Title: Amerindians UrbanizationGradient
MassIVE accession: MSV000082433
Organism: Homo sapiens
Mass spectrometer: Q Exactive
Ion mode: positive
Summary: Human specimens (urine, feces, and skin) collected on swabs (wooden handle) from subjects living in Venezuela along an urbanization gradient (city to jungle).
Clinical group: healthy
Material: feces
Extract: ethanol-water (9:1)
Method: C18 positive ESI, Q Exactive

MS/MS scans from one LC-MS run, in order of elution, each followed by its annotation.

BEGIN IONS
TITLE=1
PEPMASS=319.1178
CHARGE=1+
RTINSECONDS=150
55.055 4
67.055 4 C5H7+
83.086 4 C6H11+
97.101 15 C7H13+
99.044 4 C5H7O2+
107.086 6 C8H11+
125.096 21
137.060 5 C8H9O2+
149.060 34 C9H9O2+
151.039 65 C8H7O3+
171.102 4 C9H15O3+
177.055 100 C10H9O3+
181.065 4 C13H9O+
189.112 19
195.113 4
213.091 4 C14H13O2+
227.128 5
241.086 7 C15H13O3+ loss of C2H6O3
245.139 4
265.143 6
273.112 11 C16H17O4+ loss of CH2O2
301.109 7
END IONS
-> Likely formula C17H18O6 ([M+H]+, ion C17H19O6+). Estimated probability 0.95.
Chance of each structure for C17H18O6 [M+H]+: COc1cc(C(=O)C(CO)c2ccc(O)c(OC)c2)ccc1O (0.41); Erone, COc1cc(C(=O)C(CO)Oc2ccccc2OC)ccc1O (0.18); COc1ccc(C(=O)C(O)Cc2ccc(O)c(OC)c2)c(O)c1 (0.07); COc1ccc(O)c(C(=O)C(CO)c2ccc(OC)c(O)c2)c1 (0.04); not listed (0.30)

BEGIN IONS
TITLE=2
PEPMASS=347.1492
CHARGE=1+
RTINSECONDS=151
70.065 12
93.070 14 C7H9+
107.049 21 C7H7O+
121.065 21 C8H9O+
123.044 13 C7H7O2+
125.060 14 C7H9O2+
129.070 16 C10H9+
137.060 29 C8H9O2+
147.044 31 C9H7O2+
147.080 15 C10H11O+
149.060 28 C9H9O2+
153.055 19 C8H9O3+
157.065 17 C11H9O+
167.070 89 C9H11O3+
175.075 100 C11H11O2+
180.078 13 C10H12O3+•
181.086 85 C10H13O3+
183.102 14 C10H15O3+
209.117 22 C12H17O3+
271.096 15 C16H15O4+ loss of C3H8O2
301.106 27 C17H17O5+ loss of C2H6O
347.147 14 C19H23O6+ (precursor)
END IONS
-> The ion is best explained as C19H23O6+.

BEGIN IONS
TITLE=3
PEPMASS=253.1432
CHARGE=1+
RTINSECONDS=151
81.070 43 C6H9+
85.065 36 C5H9O+
93.070 44 C7H9+
95.049 34 C6H7O+
95.086 45 C7H11+
97.065 35 C6H9O+
99.044 39 C5H7O2+
107.086 42 C8H11+
109.065 61 C7H9O+
119.086 39 C9H11+
121.065 60 C8H9O+
123.044 37 C7H7O2+
123.081 38
125.060 59 C7H9O2+
135.081 33 C9H11O+
147.117 32 C11H15+
175.112 49 C12H15O+ loss of C2H6O3
189.127 42 C13H17O+ loss of CH2O2 + H2O
199.112 35 C14H15O+ loss of 3 H2O
209.117 100 C12H17O3+ loss of C2H4O
217.123 91 C14H17O2+ loss of 2 H2O
235.132 77 C14H19O3+ loss of H2O
END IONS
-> Best ion formula, uncertain: C14H21O4+. Estimated probability 0.88.

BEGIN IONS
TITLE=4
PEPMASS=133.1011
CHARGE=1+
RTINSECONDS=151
55.055 2 C4H7+ loss of C6H6
79.054 4 C6H7+ loss of C4H6
86.097 3
91.054 13 C7H7+ loss of C3H6
93.070 3 C7H9+ loss of C3H4
103.054 2
105.070 56 C8H9+ loss of C2H4
106.065 3
106.073 2
115.054 2
117.070 1
118.078 2
131.086 5
133.101 100
END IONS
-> Composition C10H13+; not identified further. Estimated probability 1.00.

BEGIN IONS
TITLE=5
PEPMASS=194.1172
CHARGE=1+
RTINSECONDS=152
55.055 18 C4H7+
69.070 9 C5H9+
81.070 5 C6H9+
93.070 6 C7H9+
95.086 4 C7H11+ loss of C4H5NO2
97.101 27 C7H13+ loss of C4H3NO2
98.060 20 C5H8NO+ loss of C6H8O
105.070 6 C8H9+ loss of C3H7NO2
107.086 7 C8H11+ loss of C3H5NO2
109.065 5 C7H9O+ loss of C4H7NO
110.060 4 C6H8NO+ loss of C5H8O
121.101 7
124.076 6 C7H10NO+ loss of C4H6O
124.112 31 C8H14N+ loss of C3H2O2
133.101 6
135.080 5 C9H11O+ loss of C2H5NO
135.117 4 C10H15+ loss of CHNO2
138.128 55 C9H16N+ loss of C2O2
151.070 6
152.107 22 C9H14NO+ loss of C2H2O
166.123 49 C10H16NO+ loss of CO
194.118 100 C11H16NO2+ (precursor)
END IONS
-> Best ion formula, uncertain: C11H16NO2+. Estimated probability 0.74.
